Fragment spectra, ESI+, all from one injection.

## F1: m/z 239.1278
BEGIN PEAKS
105.0336(100) "C7H5O+ (loss of C6H14O3)"
163.0755(98) "C10H11O2+ (loss of C3H8O2)"
59.0496(95) "C3H7O+ (loss of C10H12O3)"
164.0789(12)
106.0369(8)
57.0340(6) "C3H5O+ (loss of C10H14O3)"
117.0911(5) "C6H13O2+ (loss of C7H6O2)"
60.0530(3)
123.0441(3)
END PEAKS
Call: C13H19O4+; most likely C13H18O4 as [M+H]+. No structure assigned. Confidence 0.99. tR 3.0 min.
Possible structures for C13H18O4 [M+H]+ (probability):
- 1-(1-hydroxypropan-2-yloxy)propan-2-yl benzoate, CC(CO)OCC(C)OC(=O)c1ccccc1 (0.05)
- 3-(3-hydroxypropoxy)propyl benzoate, O=C(OCCCOCCCO)c1ccccc1 (0.04)
- 1-(2-hydroxypropoxy)propan-2-yl benzoate, CC(O)COCC(C)OC(=O)c1ccccc1 (0.03)
- other (0.88)

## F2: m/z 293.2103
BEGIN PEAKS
275.2001(100) "C18H27O2+ (loss of H2O)"
95.0491(89) "C6H7O+ (loss of C12H22O2)"
293.2103(83) "C18H29O3+ precursor"
151.1117(67) "C10H15O+ (loss of C8H14O2)"
149.0961(63) "C10H13O+ (loss of C8H16O2)"
177.1274(56) "C12H17O+ (loss of C6H12O2)"
81.0700(42) "C6H9+"
71.0858(42) "C5H11+"
107.0855(41) "C8H11+ (loss of C10H18O3)"
163.1117(40) "C11H15O+ (loss of C7H14O2)"
223.1329(40) "C13H19O3+ (loss of C5H10)"
67.0546(39) "C5H7+"
93.0699(38) "C7H9+"
107.0491(34) "C7H7O+ (loss of C11H22O2)"
79.0544(33) "C6H7+"
55.0547(33) "C4H7+"
133.1011(32) "C10H13+ (loss of C8H16O3)"
99.0804(32) "C6H11O+ (loss of C12H18O2)"
END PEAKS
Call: Composition C18H29O3+; not identified further. Class: Fatty Acyls. Confidence 1.00. tR 3.4 min.

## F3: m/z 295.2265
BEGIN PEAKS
209.1172(100) "C12H17O3+ (loss of C6H14)"
125.0596(28) "C7H9O2+ (loss of C11H22O)"
95.0855(26) "C7H11+"
277.2156(24) "C18H29O2+ (loss of H2O)"
127.1117(24) "C8H15O+ (loss of C10H16O2)"
121.1012(23) "C9H13+ (loss of C9H18O3)"
81.0700(22) "C6H9+"
93.0699(17) "C7H9+"
135.1167(17) "C10H15+ (loss of C8H16O3)"
107.0855(16) "C8H11+ (loss of C10H20O3)"
163.1117(16) "C11H15O+ (loss of C7H16O2)"
67.0546(16) "C5H7+"
250.1798(16)
191.1066(15)
99.0804(14) "C6H11O+ (loss of C12H20O2)"
109.1012(14) "C8H13+ (loss of C10H18O3)"
210.1205(13)
125.0961(13) "C8H13O+ (loss of C10H18O2)"
END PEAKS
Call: C18H31O3+; most likely C18H30O3 as [M+H]+. No structure assigned. Confidence 0.92. tR 3.4 min.

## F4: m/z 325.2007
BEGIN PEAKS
289.1790(100) "C18H25O3+ (loss of 2 H2O)"
325.2000(56) "C18H29O5+ precursor"
307.1897(53) "C18H27O4+ (loss of H2O)"
95.0855(52) "C7H11+"
99.0441(50) "C5H7O2+"
123.0804(48) "C8H11O+"
83.0493(48) "C5H7O+"
81.0700(45) "C6H9+"
149.0962(43) "C10H13O+ (loss of C8H16O4)"
93.0699(40) "C7H9+"
125.0961(39) "C8H13O+"
107.0855(39) "C8H11+"
119.0857(39) "C9H11+"
109.0647(38) "C7H9O+"
133.1009(35) "C10H13+ (loss of C8H16O5)"
71.0495(35) "C4H7O+"
135.0806(34) "C9H11O+ (loss of C9H18O4)"
121.1011(33) "C9H13+"
END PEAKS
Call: Composition C18H29O5+; not identified further. Confidence 1.00. tR 2.8 min.

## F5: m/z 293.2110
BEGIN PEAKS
101.0598(100) "C5H9O2+ (loss of C13H20O)"
125.0961(43) "C8H13O+ (loss of C10H16O2)"
293.2142(42) "C18H29O3+ precursor"
95.0855(36) "C7H11+ (loss of C11H18O3)"
275.2006(35) "C18H27O2+ (loss of H2O)"
81.0701(27) "C6H9+"
143.1067(27) "C8H15O2+ (loss of C10H14O)"
99.0441(26) "C5H7O2+ (loss of C13H22O)"
107.0855(26) "C8H11+ (loss of C10H18O3)"
137.0961(25) "C9H13O+ (loss of C9H16O2)"
151.1119(25) "C10H15O+ (loss of C8H14O2)"
93.0699(23) "C7H9+"
147.1169(23) "C11H15+ (loss of C7H14O3)"
149.0962(23) "C10H13O+ (loss of C8H16O2)"
123.0804(22) "C8H11O+ (loss of C10H18O2)"
109.1012(22) "C8H13+ (loss of C10H16O3)"
95.0492(21) "C6H7O+ (loss of C12H22O2)"
119.0855(21) "C9H11+ (loss of C9H18O3)"
END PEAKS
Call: Composition C18H29O3+; not identified further. Confidence 1.00. tR 2.6 min.

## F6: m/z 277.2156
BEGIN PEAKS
277.2168(100) "C18H29O2+ precursor"
93.0699(96) "C7H9+ (loss of C11H20O2)"
107.0855(57) "C8H11+ (loss of C10H18O2)"
135.1167(56) "C10H15+ (loss of C8H14O2)"
79.0544(47) "C6H7+ (loss of C12H22O2)"
121.1011(47) "C9H13+ (loss of C9H16O2)"
81.0700(46) "C6H9+ (loss of C12H20O2)"
95.0855(37) "C7H11+ (loss of C11H18O2)"
67.0546(36) "C5H7+"
149.1325(33) "C11H17+ (loss of C7H12O2)"
71.0858(28) "C5H11+"
133.1011(26) "C10H13+ (loss of C8H16O2)"
109.1012(24) "C8H13+ (loss of C10H16O2)"
105.0699(23) "C8H9+ (loss of C10H20O2)"
119.0855(23) "C9H11+ (loss of C9H18O2)"
163.1117(23) "C11H15O+ (loss of C7H14O)"
69.0702(23) "C5H9+"
147.1167(22) "C11H15+ (loss of C7H14O2)"
END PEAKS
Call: Composition C18H29O2+; not identified further. Confidence 1.00. tR 3.5 min.

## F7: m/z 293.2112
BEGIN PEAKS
293.2130(100) "C18H29O3+ precursor"
275.2002(98) "C18H27O2+ (loss of H2O)"
95.0856(65) "C7H11+ (loss of C11H18O3)"
81.0700(60) "C6H9+"
107.0855(49) "C8H11+ (loss of C10H18O3)"
137.0961(48) "C9H13O+ (loss of C9H16O2)"
67.0546(44) "C5H7+"
151.1118(43) "C10H15O+ (loss of C8H14O2)"
93.0700(41) "C7H9+"
119.0856(41) "C9H11+ (loss of C9H18O3)"
99.0441(40) "C5H7O2+ (loss of C13H22O)"
149.0963(37) "C10H13O+ (loss of C8H16O2)"
109.1013(37) "C8H13+ (loss of C10H16O3)"
133.1012(34) "C10H13+ (loss of C8H16O3)"
105.0699(34) "C8H9+ (loss of C10H20O3)"
123.0804(32) "C8H11O+ (loss of C10H18O2)"
95.0491(32) "C6H7O+ (loss of C12H22O2)"
121.1012(31) "C9H13+ (loss of C9H16O3)"
END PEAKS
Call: Composition C18H29O3+; not identified further. Confidence 1.00. tR 3.0 min.

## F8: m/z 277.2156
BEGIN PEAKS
277.2156(100) "C18H29O2+ precursor"
93.0699(47) "C7H9+ (loss of C11H20O2)"
81.0701(34) "C6H9+ (loss of C12H20O2)"
107.0855(32) "C8H11+ (loss of C10H18O2)"
135.1168(29) "C10H15+ (loss of C8H14O2)"
67.0546(27) "C5H7+"
95.0855(25) "C7H11+ (loss of C11H18O2)"
71.0858(24) "C5H11+"
79.0544(24) "C6H7+ (loss of C12H22O2)"
99.0805(22) "C6H11O+ (loss of C12H18O)"
121.1012(22) "C9H13+ (loss of C9H16O2)"
163.1118(21) "C11H15O+ (loss of C7H14O)"
151.1118(19) "C10H15O+ (loss of C8H14O)"
109.1012(18) "C8H13+ (loss of C10H16O2)"
133.1011(17) "C10H13+ (loss of C8H16O2)"
149.1326(17) "C11H17+ (loss of C7H12O2)"
161.1326(17) "C12H17+ (loss of C6H12O2)"
105.0699(16) "C8H9+ (loss of C10H20O2)"
END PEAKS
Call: Composition C18H29O2+; not identified further. Confidence 1.00. tR 3.0 min.

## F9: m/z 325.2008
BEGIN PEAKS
289.1786(100) "C18H25O3+ (loss of 2 H2O)"
81.0701(87) "C6H9+"
325.2000(83) "C18H29O5+ precursor"
109.0649(76) "C7H9O+"
95.0856(71) "C7H11+"
93.0699(69) "C7H9+"
307.1886(68) "C18H27O4+ (loss of H2O)"
107.0856(62) "C8H11+"
83.0493(61) "C5H7O+"
125.0962(58) "C8H13O+"
99.0805(54) "C6H11O+"
109.1012(52) "C8H13+"
123.0803(49) "C8H11O+"
67.0546(46) "C5H7+"
137.0960(45) "C9H13O+ (loss of C9H16O4)"
154.1227(45)
133.1012(45) "C10H13+ (loss of C8H16O5)"
79.0544(44) "C6H7+"
END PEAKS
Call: Composition C18H29O5+; not identified further. Confidence 1.00. tR 3.2 min.

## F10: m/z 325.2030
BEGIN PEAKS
325.1985(100) "C18H29O5+ precursor"
59.0496(71) "C3H7O+"
181.0496(27) "C9H9O4+ (loss of C9H20O)"
117.0910(26) "C6H13O2+"
307.1966(15)
99.0441(11) "C5H7O2+"
309.2267(9)
123.0804(7) "C8H11O+"
57.0340(7) "C3H5O+"
175.1333(6) "C9H19O3+ (loss of C9H10O2)"
289.1774(6)
169.0355(5)
97.0649(5) "C6H9O+"
109.0649(5) "C7H9O+"
95.0492(5) "C6H7O+"
107.0857(4) "C8H11+"
149.0964(4) "C10H13O+ (loss of C8H16O4)"
95.0856(4) "C7H11+"
END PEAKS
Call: C18H29O5+; most likely C18H28O5 as [M+H]+. No structure assigned. Confidence 0.93. tR 2.4 min.

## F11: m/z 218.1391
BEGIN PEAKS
141.0910(100) "C8H13O2+ (loss of C2H7NO2)"
113.0961(64) "C7H13O+ (loss of C3H7NO3)"
201.1119(27) "C10H17O4+ (loss of NH3)"
123.0804(19) "C8H11O+ (loss of C2H9NO3)"
95.0856(16) "C7H11+ (loss of C3H9NO4)"
178.0646(13)
87.0442(10) "C4H7O2+ (loss of C6H13NO2)"
107.0491(10) "C7H7O+ (loss of C3H13NO3)"
142.0945(9)
81.0702(8) "C6H9+ (loss of C4H11NO4)"
159.1170(7)
85.0286(6) "C4H5O2+ (loss of C6H15NO2)"
114.0996(5)
99.0808(4)
105.0701(4)
161.0963(4)
99.0440(3)
107.0857(3)
END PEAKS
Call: C10H20NO4+; most likely C10H16O4 as [M+NH4]+. No structure assigned. Confidence 0.97. tR 2.6 min.

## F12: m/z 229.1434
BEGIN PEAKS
109.1012(100) "C8H13+ (loss of C4H8O4)"
229.1435(66) "C12H21O4+ precursor"
67.0546(54) "C5H7+ (loss of C7H14O4)"
173.1173(30) "C9H17O3+ (loss of C3H4O)"
147.1168(21) "C11H15+ (loss of CH6O4)"
57.0340(13) "C3H5O+ (loss of C9H16O3)"
81.0701(13) "C6H9+ (loss of C6H12O4)"
155.1067(12) "C9H15O2+ (loss of C3H6O2)"
165.1274(12) "C11H17O+ (loss of CH2O2 + H2O)"
119.0856(11) "C9H11+ (loss of C3H10O4)"
95.0856(8) "C7H11+ (loss of C5H10O4)"
110.1046(8)
91.0542(7) "C7H7+ (loss of C5H14O4)"
83.0857(7) "C6H11+ (loss of C6H10O4)"
137.0961(7) "C9H13O+ (loss of C3H8O3)"
123.1167(6) "C9H15+ (loss of C3H6O4)"
86.0602(5)
93.0700(5) "C7H9+ (loss of C5H12O4)"
END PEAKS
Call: Composition C12H21O4+; not identified further. Confidence 1.00. tR 2.8 min.

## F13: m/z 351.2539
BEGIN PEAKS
95.0856(100) "C7H11+"
81.0700(97) "C6H9+"
71.0858(83) "C5H11+"
67.0546(80) "C5H7+"
107.0855(79) "C8H11+"
93.0699(78) "C7H9+"
351.2543(76) "C21H35O4+ precursor"
99.0804(73) "C6H11O+"
109.1012(61) "C8H13+"
105.0699(58) "C8H9+"
119.0856(57) "C9H11+"
79.0545(53) "C6H7+"
147.1167(51) "C11H15+"
259.2055(49) "C18H27O+ (loss of C3H8O3)"
125.0961(48) "C8H13O+"
333.2035(48)
133.1011(47) "C10H13+"
161.1325(47) "C12H17+ (loss of C9H18O4)"
END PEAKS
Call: Composition C21H35O4+; not identified further. Confidence 1.00. tR 3.4 min.

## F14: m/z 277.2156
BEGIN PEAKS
277.2154(100) "C18H29O2+ precursor"
93.0699(45) "C7H9+ (loss of C11H20O2)"
107.0855(44) "C8H11+ (loss of C10H18O2)"
135.1168(42) "C10H15+ (loss of C8H14O2)"
121.1012(38) "C9H13+ (loss of C9H16O2)"
95.0855(37) "C7H11+ (loss of C11H18O2)"
81.0701(35) "C6H9+ (loss of C12H20O2)"
149.1326(27) "C11H17+ (loss of C7H12O2)"
109.1012(24) "C8H13+ (loss of C10H16O2)"
67.0546(23) "C5H7+"
79.0544(22) "C6H7+ (loss of C12H22O2)"
119.0855(20) "C9H11+ (loss of C9H18O2)"
69.0702(17) "C5H9+"
133.1012(16) "C10H13+ (loss of C8H16O2)"
147.1168(14) "C11H15+ (loss of C7H14O2)"
91.0543(14) "C7H7+ (loss of C11H22O2)"
105.0698(14) "C8H9+ (loss of C10H20O2)"
83.0857(13) "C6H11+ (loss of C12H18O2)"
END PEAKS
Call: Composition C18H29O2+; not identified further. Confidence 1.00. tR 3.1 min.

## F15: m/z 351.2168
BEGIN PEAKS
351.2153(100) "C20H31O5+ precursor"
99.0441(35) "C5H7O2+"
153.0911(33) "C9H13O2+ (loss of C11H18O3)"
211.1328(23) "C12H19O3+ (loss of C8H12O2)"
193.1223(15) "C12H17O2+ (loss of C8H14O3)"
109.0648(14) "C7H9O+"
125.0962(10) "C8H13O+"
135.0804(9) "C9H11O+"
93.0700(9) "C7H9+"
95.0856(9) "C7H11+"
107.0856(8) "C8H11+"
123.0804(8) "C8H11O+"
133.1012(8) "C10H13+"
183.1018(8) "C10H15O3+ (loss of C10H16O2)"
333.2071(7) "C20H29O4+ (loss of H2O)"
127.0753(7) "C7H11O2+"
99.0804(7) "C6H11O+"
149.0961(6) "C10H13O+"
END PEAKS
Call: C20H31O5+; most likely C20H30O5 as [M+H]+. No structure assigned. Confidence 0.73. tR 2.7 min.

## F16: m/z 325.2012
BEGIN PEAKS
325.2026(100) "C18H29O5+ precursor"
99.0441(52) "C5H7O2+"
289.1787(49) "C18H25O3+ (loss of 2 H2O)"
123.0805(38) "C8H11O+"
109.0649(35) "C7H9O+"
95.0856(35) "C7H11+"
119.0856(30) "C9H11+"
125.0962(30) "C8H13O+"
97.0649(29) "C6H9O+"
307.1910(29) "C18H27O4+ (loss of H2O)"
107.0855(28) "C8H11+"
307.2378(28)
81.0701(28) "C6H9+"
93.0701(27) "C7H9+"
95.0492(27) "C6H7O+"
137.0963(24) "C9H13O+ (loss of C9H16O4)"
71.0495(24) "C4H7O+"
135.0802(23) "C9H11O+ (loss of C9H18O4)"
END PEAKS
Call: Composition C18H29O5+; not identified further. Confidence 1.00. tR 2.6 min.

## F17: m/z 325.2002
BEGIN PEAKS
137.0961(100) "C9H13O+ (loss of C9H16O4)"
289.1792(93) "C18H25O3+ (loss of 2 H2O)"
307.1890(62) "C18H27O4+ (loss of H2O)"
205.1223(62) "C13H17O2+ (loss of C5H12O3)"
81.0700(45) "C6H9+"
123.0804(41) "C8H11O+"
95.0855(40) "C7H11+"
203.1067(40)
97.0648(38) "C6H9O+"
109.1012(37) "C8H13+"
209.1172(35) "C12H17O3+ (loss of C6H12O2)"
93.0699(35) "C7H9+"
107.0855(35) "C8H11+"
135.0804(35) "C9H11O+ (loss of C9H18O4)"
71.0858(33) "C5H11+"
99.0804(33) "C6H11O+"
67.0546(33) "C5H7+"
125.0961(32) "C8H13O+"
END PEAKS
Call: Composition C18H29O5+; not identified further. Confidence 0.94. tR 3.4 min.

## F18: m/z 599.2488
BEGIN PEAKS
287.1386(100) "C16H19N2O3+"
269.1283(80) "C16H17N2O2+"
227.1181(53) "C14H15N2O+"
271.1075(49) "C15H15N2O3+"
252.1012(32) "C16H14NO2+"
254.0807(31) "C15H12NO3+"
285.1228(19) "C16H17N2O3+"
288.1418(17)
299.1382(16) "C17H19N2O3+"
89.0598(16)
313.1182(15) "C17H17N2O4+"
270.1071(15) "C11H16N3O5+"
253.0994(12)
270.1327(11)
204.0868(10) "C8H14NO5+"
126.0223(10)
465.2876(10)
267.1126(10) "C16H15N2O2+"
END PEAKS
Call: C33H35N4O7+; most likely C33H34N4O7 as [M+H]+. No structure assigned. Confidence 0.93. tR 2.9 min.
Possible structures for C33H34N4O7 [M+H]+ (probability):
- C=CC1=C(C)C(=Cc2[nH]c(C(=O)c3[nH]c(C=C4NC(=O)C(C)=C4C=C)c(C)c3CCC(=O)O)c(CCC(=O)O)c2C)NC1=O (0.45)
- other (0.55)

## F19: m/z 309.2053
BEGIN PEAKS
291.1947(100) "C18H27O3+ (loss of H2O)"
125.0962(58) "C8H13O+ (loss of C10H16O3)"
273.1850(58)
99.0441(53) "C5H7O2+"
107.0856(46) "C8H11+"
123.0805(46) "C8H11O+ (loss of C10H18O3)"
93.0700(44) "C7H9+"
95.0856(43) "C7H11+"
163.1119(42) "C11H15O+ (loss of C7H14O3)"
81.0701(42) "C6H9+"
97.1013(40) "C7H13+"
109.0649(38) "C7H9O+"
121.1012(35) "C9H13+ (loss of C9H16O4)"
153.0910(35) "C9H13O2+ (loss of C9H16O2)"
309.2075(34) "C18H29O4+ precursor"
119.0856(34) "C9H11+ (loss of C9H18O4)"
85.0650(32) "C5H9O+"
83.0493(31) "C5H7O+"
END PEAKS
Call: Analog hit: FA 18:3;O2 | [M+H-H2O]+ | delta +15.9949 | +O. That gives C18H29O4+. Treat the relationship as a lead only. tR 2.9 min.

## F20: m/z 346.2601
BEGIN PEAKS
211.1693(100) "C13H23O2+ (loss of C5H13NO3)"
311.2209(94) "C18H31O4+ (loss of H2O + NH3)"
193.1587(67)
293.2104(53) "C18H29O3+ (loss of 2 H2O + NH3)"
127.1117(47) "C8H15O+"
155.1067(39) "C9H15O2+ (loss of C9H21NO3)"
275.2003(36) "C18H27O2+ (loss of H9NO3)"
107.0855(36) "C8H11+"
175.1482(30) "C13H19+ (loss of C5H17NO5)"
123.0804(29) "C8H11O+"
109.1012(27) "C8H13+"
125.0961(26) "C8H13O+"
312.2242(21)
141.0910(21) "C8H13O2+"
151.1118(20) "C10H15O+ (loss of C8H21NO4)"
189.1274(20) "C13H17O+ (loss of C5H19NO4)"
105.0699(19) "C8H9+"
93.0700(19) "C7H9+"
END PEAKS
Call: C18H36NO5+; most likely C18H32O5 as [M+NH4]+. No structure assigned. Confidence 0.92. tR 2.7 min.

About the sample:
Organism: Homo sapiens
Instrument: Q Exactive
Sample: material: feces; extract: ethanol-water (9:1); method: C18 reverse phase, positive ESI, Q Exactive; time: day 5
Tags: SEED, untargeted metabolomics, fecal
